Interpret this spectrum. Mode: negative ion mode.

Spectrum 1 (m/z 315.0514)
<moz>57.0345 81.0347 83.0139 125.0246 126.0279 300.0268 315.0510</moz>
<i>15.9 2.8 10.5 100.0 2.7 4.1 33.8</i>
<ion>"" "" "C4H3O2-" "C6H5O3- (C10H6O4 lost)" "" "" "C16H11O7- (precursor)"</ion>
What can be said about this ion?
Likely formula C16H12O7 ([M-H]-, ion C16H11O7-). Collision energy 27.5.

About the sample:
Species named by the depositors: Amorpha fruticosa
MS platform: Q Exactive
Title: Reference metabolome of Amorpha fruticosa, several tissues, redundant spectra removed
